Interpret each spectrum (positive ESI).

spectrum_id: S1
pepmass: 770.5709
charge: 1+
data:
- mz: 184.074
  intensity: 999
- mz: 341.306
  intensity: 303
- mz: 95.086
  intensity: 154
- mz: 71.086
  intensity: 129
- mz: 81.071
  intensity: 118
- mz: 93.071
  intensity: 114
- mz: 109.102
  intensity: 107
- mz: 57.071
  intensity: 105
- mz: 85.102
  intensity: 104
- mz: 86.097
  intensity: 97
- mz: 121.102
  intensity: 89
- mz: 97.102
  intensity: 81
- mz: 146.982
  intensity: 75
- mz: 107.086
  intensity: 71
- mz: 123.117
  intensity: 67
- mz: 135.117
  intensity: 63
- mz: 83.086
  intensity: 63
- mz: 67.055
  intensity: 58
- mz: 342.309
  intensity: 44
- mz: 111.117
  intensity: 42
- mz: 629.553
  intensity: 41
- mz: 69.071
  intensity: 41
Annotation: Ion formula C43H81NO8P+; adduct and structure open. Class: Glycerophospholipids. Eluted at 515 s.

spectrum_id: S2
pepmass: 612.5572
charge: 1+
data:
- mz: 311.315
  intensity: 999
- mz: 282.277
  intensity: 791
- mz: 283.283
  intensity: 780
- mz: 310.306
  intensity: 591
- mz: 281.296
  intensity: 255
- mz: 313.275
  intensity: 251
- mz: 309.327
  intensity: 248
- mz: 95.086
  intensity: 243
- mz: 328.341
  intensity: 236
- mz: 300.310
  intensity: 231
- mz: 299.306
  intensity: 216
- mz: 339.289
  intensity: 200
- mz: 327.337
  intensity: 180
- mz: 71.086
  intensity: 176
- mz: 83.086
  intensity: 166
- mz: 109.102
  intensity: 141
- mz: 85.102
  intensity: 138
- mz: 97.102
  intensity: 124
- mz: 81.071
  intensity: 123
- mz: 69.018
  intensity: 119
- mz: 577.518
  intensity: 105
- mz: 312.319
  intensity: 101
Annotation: Assigned ions: 313.275 C19H37O3+, 95.086 C7H11+, 83.086 C6H11+, 71.086 C5H11+. Fragments are those of a diacylglycerol. Mass fits DG 16:0_18:1, C37H70O5, as [M+NH4]+. Eluted at 532 s.

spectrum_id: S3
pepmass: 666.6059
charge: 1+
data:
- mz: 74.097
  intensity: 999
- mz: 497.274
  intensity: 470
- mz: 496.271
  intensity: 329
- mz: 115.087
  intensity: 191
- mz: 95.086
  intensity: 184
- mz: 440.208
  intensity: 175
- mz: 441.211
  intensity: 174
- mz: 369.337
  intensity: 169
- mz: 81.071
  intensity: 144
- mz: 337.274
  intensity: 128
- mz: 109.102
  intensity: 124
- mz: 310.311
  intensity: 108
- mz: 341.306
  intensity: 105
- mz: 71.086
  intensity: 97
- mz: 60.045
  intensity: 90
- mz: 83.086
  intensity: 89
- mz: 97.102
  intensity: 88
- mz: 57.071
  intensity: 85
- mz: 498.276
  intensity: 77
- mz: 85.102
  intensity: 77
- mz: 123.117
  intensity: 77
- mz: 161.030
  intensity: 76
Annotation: Ion formula C41H80NO5+; adduct and structure open. Class: Glycerolipids. Eluted at 561 s.

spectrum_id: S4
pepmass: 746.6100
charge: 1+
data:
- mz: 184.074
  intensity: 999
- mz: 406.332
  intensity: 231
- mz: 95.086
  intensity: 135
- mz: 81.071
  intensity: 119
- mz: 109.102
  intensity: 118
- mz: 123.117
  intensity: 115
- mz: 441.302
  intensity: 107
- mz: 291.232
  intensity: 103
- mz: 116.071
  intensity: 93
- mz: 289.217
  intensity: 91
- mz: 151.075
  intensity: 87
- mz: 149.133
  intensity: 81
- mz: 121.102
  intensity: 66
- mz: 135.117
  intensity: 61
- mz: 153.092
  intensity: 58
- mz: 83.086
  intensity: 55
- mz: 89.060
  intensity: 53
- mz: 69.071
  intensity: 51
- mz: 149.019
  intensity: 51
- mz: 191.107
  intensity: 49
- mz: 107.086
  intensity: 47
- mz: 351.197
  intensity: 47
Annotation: Level 3: PC O-34:1 | C42H84NO7P | [M+H]+. Eluted at 565 s.

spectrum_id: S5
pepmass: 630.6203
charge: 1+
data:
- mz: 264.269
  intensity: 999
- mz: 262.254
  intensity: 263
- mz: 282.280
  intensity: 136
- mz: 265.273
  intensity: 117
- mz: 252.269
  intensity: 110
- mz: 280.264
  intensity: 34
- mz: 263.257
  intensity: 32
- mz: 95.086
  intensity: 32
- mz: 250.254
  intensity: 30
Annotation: ceramide; Cer 18:1;O2/24:1; C42H81NO3; [M+H-H2O]+. Eluted at 567 s.

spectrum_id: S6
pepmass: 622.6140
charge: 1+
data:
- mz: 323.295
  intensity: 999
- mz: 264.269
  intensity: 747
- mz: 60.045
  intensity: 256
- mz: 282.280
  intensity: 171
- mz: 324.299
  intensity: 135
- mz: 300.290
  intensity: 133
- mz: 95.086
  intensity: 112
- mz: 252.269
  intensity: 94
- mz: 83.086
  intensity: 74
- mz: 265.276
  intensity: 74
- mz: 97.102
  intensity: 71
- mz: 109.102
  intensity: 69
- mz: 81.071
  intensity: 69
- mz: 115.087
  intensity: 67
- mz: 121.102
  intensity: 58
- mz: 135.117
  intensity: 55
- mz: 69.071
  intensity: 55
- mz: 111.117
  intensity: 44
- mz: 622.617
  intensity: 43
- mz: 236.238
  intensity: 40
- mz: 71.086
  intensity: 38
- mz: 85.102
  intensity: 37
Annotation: Main product ions: 323.295 C21H39O2+, 300.290 C18H38NO2+, 282.280 C18H36NO+, 264.269 C18H34N+, 95.086 C7H11+, 60.045 C2H6NO+. Level 3: Cer 18:1;O2/22:0 | C40H79NO3 | [M+H]+. Eluted at 569 s.

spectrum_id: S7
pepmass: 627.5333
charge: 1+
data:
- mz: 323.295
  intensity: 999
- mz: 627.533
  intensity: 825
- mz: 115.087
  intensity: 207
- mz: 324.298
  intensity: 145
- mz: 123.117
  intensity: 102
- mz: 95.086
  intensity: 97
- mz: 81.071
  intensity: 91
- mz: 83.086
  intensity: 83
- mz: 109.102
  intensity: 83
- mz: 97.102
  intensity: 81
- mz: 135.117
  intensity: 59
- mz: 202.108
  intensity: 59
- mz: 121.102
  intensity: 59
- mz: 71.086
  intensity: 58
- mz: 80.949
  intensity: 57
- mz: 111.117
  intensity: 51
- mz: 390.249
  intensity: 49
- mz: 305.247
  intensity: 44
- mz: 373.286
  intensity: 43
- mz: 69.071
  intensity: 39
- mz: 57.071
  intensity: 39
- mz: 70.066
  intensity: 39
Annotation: Fragment formulas: 323.295 C21H39O2+, 109.102 C8H13+, 97.102 C7H13+, 95.086 C7H11+, 83.086 C6H11+, 81.071 C6H9+. Ion C39H72NaO4+, likely [M+Na]+ of C39H72O4; structure open. Class: Fatty Acyls. Eluted at 571 s.
Chance of each structure for C39H72O4 [M+Na]+: 2-[(Z)-octadec-9-enoyl]oxypropyl (Z)-octadec-9-enoate, CCCCCCCCC=CCCCCCCCC(=O)OCC(C)OC(=O)CCCCCCCC=CCCCCCCCC, p=0.30; 3-[(Z)-octadec-9-enoyl]oxypropyl (Z)-octadec-9-enoate, CCCCCCCCC=CCCCCCCCC(=O)OCCCOC(=O)CCCCCCCC=CCCCCCCCC, p=0.19; other, p=0.51

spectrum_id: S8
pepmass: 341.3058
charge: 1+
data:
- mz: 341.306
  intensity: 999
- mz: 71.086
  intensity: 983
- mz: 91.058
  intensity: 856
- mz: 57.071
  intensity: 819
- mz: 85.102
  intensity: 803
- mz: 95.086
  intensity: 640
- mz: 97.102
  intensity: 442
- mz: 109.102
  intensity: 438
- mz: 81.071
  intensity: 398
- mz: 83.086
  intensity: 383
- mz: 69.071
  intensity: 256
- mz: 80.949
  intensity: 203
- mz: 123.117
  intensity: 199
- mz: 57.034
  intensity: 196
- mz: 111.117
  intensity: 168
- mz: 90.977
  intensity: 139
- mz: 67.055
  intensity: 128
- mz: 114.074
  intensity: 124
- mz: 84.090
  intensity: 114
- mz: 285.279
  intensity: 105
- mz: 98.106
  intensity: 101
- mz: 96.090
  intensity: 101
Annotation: Ion formula C21H41O3+; adduct and structure open. Class: Glycerolipids. Possibly formed in the source. Eluted at 578 s.

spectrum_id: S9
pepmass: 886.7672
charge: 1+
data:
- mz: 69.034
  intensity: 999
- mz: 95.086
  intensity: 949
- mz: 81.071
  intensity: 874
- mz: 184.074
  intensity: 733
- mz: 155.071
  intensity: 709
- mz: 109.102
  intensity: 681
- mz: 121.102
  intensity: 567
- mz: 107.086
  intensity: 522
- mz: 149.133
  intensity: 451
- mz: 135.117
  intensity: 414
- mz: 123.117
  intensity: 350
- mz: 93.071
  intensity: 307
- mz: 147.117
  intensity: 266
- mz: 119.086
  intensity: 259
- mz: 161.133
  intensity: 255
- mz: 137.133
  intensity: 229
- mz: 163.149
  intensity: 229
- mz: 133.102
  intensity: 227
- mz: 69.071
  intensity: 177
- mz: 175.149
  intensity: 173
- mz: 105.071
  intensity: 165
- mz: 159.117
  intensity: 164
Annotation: [M+H]+ of PC O-44:1, C52H104NO7P (rule-based lipid annotation). Eluted at 590 s.

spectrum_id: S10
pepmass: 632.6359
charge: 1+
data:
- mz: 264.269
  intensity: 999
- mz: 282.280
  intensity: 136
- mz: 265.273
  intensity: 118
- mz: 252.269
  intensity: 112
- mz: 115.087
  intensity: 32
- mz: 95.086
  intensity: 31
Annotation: Peaks explained: 282.280 C18H36NO+, 264.269 C18H34N+, 252.269 C17H34N+. Level 3: Cer 18:1;O2/24:0 | C42H83NO3 | [M+H-H2O]+. Double-bond positions are not determined. Eluted at 596 s.

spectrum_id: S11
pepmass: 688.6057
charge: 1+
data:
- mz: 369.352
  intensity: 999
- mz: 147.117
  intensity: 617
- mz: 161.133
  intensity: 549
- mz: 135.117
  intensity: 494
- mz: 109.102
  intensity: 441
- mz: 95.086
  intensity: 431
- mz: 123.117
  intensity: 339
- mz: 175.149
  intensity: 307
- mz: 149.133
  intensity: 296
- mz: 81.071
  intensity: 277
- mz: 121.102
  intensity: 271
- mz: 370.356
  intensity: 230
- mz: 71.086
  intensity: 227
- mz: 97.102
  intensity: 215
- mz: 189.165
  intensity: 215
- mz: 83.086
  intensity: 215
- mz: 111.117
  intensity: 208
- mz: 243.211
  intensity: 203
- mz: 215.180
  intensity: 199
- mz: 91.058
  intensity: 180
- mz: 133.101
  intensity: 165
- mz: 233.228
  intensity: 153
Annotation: Fragments are those of a cholesteryl ester. Mass fits CE 20:5, C47H74O2, as [M+NH4]+. Eluted at 659 s.

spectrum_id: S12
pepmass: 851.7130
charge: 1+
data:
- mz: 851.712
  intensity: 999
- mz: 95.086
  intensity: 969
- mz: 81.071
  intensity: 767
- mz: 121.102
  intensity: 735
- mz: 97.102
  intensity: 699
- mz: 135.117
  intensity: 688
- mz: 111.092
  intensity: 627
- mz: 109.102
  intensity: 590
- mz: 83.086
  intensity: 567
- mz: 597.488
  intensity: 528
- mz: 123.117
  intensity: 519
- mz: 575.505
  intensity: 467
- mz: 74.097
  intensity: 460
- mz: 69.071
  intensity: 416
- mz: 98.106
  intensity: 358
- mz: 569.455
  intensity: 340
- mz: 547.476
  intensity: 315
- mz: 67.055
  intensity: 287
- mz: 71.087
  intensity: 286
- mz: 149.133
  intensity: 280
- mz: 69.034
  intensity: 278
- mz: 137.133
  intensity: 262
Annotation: Ion formula probably C53H96NaO6+. Eluted at 661 s.

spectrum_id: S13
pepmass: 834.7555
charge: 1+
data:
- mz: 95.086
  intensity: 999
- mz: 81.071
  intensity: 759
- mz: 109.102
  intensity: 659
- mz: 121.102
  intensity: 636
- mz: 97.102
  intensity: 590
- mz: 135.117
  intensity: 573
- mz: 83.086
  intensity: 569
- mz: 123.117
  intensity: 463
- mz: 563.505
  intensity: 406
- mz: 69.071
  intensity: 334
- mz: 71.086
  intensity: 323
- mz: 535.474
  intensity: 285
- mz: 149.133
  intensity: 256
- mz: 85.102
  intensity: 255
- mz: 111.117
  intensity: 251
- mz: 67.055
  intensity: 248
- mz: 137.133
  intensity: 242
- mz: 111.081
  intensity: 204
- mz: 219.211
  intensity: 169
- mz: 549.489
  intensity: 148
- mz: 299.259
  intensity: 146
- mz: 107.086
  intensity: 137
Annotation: Assigned ions: 135.117 C10H15+, 121.102 C9H13+, 109.102 C8H13+, 97.102 C7H13+, 95.086 C7H11+, 81.071 C6H9+. Ion formula probably C52H100NO6+. Eluted at 667 s.

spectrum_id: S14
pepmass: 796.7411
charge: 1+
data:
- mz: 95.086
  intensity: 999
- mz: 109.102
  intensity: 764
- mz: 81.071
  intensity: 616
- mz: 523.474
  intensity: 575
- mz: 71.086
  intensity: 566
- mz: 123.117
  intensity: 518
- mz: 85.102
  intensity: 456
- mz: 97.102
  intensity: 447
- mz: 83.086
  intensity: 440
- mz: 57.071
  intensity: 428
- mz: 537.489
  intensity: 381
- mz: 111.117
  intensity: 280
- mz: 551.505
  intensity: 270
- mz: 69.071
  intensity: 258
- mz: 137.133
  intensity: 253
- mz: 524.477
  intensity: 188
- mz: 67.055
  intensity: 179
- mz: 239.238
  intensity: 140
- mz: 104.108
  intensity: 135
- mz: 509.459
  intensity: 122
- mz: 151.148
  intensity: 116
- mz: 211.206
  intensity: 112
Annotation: Ion formula C49H98NO6+; adduct and structure open. Class: Glycerolipids. Eluted at 676 s.

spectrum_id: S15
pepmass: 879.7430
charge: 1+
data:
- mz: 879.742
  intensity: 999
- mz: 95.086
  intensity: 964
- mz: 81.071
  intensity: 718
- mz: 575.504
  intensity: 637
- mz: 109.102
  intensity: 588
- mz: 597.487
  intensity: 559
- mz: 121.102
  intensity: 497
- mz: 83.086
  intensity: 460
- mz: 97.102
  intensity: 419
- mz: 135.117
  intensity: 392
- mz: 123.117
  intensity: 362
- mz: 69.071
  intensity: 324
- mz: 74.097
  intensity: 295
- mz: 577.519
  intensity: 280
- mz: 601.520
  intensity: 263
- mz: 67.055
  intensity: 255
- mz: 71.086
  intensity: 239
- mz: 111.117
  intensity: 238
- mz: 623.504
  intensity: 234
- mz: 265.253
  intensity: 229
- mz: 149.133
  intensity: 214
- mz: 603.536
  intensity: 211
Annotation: Ion formula probably C55H100NaO6+. Eluted at 680 s.

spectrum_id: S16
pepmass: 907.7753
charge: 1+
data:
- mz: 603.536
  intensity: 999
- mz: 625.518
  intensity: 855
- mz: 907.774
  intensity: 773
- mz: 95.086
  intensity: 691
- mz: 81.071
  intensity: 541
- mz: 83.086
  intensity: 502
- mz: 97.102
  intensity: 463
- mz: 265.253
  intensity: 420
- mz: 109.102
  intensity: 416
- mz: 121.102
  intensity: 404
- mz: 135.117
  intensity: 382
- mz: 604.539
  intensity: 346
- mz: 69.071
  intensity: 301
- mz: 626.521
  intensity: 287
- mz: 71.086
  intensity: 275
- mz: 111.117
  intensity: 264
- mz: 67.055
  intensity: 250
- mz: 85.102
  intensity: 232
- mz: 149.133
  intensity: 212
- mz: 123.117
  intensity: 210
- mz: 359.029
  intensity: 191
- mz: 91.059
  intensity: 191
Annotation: Level 3: C57H104O6 | [M+Na]+ | TG 54:3 or isomer. Eluted at 701 s.

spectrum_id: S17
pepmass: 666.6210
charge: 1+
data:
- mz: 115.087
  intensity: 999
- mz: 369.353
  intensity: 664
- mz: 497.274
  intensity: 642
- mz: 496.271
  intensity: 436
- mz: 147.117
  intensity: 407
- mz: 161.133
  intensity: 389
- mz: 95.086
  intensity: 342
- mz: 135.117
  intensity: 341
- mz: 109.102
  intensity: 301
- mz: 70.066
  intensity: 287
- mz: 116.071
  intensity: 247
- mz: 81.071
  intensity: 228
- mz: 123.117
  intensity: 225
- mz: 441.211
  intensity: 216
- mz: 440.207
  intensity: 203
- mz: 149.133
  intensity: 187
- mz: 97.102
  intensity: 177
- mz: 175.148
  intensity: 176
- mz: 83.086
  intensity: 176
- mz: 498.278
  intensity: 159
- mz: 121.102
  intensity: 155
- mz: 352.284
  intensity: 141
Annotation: Level 4: C45H80NO2+. Eluted at 702 s.

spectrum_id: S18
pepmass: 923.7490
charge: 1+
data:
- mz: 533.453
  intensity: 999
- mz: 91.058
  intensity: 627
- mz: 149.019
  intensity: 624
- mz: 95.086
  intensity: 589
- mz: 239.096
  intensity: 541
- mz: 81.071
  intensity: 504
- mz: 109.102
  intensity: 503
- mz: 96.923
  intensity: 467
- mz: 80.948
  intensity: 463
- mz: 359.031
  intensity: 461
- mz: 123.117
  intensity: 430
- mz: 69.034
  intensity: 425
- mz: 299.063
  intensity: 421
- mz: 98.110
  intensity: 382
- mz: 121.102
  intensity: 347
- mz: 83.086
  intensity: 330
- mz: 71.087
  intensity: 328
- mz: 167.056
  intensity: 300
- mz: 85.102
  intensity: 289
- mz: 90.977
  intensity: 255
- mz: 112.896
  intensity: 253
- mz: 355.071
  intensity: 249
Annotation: Ion formula probably C57H104KO6+. Eluted at 703 s.

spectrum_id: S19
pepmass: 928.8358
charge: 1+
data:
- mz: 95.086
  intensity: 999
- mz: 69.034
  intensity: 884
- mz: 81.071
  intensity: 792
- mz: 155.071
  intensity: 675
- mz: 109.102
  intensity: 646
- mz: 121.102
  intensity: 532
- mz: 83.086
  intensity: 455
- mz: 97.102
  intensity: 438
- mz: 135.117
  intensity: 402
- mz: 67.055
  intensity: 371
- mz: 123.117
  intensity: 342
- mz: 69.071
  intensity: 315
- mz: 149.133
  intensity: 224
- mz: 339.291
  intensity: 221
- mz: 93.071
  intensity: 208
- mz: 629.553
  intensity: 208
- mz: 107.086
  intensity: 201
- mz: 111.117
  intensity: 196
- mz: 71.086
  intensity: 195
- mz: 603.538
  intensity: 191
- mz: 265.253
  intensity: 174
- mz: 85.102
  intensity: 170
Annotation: [M+NH4]+ of TG 56:4, C59H106O6 (rule-based lipid annotation). Eluted at 710 s.

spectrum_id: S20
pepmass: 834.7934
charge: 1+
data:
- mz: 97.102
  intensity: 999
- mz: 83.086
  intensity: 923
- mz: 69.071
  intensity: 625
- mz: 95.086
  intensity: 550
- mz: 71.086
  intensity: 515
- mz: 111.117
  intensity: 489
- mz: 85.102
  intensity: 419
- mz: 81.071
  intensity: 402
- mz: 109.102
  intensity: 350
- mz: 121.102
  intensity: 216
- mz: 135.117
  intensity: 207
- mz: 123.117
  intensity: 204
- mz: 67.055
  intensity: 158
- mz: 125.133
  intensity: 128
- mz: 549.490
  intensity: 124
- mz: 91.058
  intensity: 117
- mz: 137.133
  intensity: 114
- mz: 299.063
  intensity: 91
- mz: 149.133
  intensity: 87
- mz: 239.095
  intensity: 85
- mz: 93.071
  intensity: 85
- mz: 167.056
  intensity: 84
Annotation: Ion C53H104NO5+, likely [M+NH4]+ of C53H100O5; structure open. Class: Glycerolipids. Eluted at 717 s.

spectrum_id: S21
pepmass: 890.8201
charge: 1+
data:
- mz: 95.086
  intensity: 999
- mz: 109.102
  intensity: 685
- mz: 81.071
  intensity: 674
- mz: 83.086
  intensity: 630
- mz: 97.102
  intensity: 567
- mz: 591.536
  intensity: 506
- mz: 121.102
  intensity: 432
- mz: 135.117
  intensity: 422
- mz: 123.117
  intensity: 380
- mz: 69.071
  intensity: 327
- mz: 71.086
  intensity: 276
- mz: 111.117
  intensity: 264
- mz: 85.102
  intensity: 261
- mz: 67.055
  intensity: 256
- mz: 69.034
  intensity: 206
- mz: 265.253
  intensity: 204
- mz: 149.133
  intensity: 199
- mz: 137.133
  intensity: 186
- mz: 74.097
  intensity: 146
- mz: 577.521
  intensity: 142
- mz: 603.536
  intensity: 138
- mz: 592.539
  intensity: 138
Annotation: Ion formula C56H108NO6+; adduct and structure open. Class: Glycerolipids. Eluted at 719 s.

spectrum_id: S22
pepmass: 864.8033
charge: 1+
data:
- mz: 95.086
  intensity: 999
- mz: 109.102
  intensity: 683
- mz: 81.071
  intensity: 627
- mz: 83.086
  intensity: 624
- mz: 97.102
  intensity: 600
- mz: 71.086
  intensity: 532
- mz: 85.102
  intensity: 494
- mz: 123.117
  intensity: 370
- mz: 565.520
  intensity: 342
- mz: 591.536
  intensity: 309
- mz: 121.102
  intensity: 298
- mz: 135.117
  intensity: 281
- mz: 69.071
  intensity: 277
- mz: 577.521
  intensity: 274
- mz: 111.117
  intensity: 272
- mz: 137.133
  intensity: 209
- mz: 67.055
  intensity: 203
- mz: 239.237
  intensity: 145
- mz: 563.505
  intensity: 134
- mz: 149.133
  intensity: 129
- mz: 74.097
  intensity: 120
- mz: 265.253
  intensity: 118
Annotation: Fragments: 109.102 C8H13+, 97.102 C7H13+, 95.086 C7H11+, 83.086 C6H11+, 81.071 C6H9+, 71.086 C5H11+. Ion formula C54H106NO6+; adduct and structure open. Class: Glycerolipids. Eluted at 728 s.

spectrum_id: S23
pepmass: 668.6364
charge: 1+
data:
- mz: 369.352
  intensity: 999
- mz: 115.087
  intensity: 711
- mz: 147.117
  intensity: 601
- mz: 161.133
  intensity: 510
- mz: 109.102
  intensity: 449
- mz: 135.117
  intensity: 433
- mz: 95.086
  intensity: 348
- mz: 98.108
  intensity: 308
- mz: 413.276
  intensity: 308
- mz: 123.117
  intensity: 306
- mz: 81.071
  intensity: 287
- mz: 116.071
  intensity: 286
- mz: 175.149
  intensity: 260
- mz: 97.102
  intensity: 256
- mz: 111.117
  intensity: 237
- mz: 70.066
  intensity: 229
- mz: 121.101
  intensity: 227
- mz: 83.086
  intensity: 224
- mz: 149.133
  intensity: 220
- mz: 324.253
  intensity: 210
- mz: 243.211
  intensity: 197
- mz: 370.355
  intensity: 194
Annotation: Ion formula C45H82NO2+; adduct and structure open. Class: Steroids and steroid derivatives. Eluted at 732 s.

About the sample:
Organism or sample type: Mus musculus
Instrument: Q Exactive Plus
Strain: Neuro-2a
Treatment: untreated control
Dose: 0
Material: cells
Dataset: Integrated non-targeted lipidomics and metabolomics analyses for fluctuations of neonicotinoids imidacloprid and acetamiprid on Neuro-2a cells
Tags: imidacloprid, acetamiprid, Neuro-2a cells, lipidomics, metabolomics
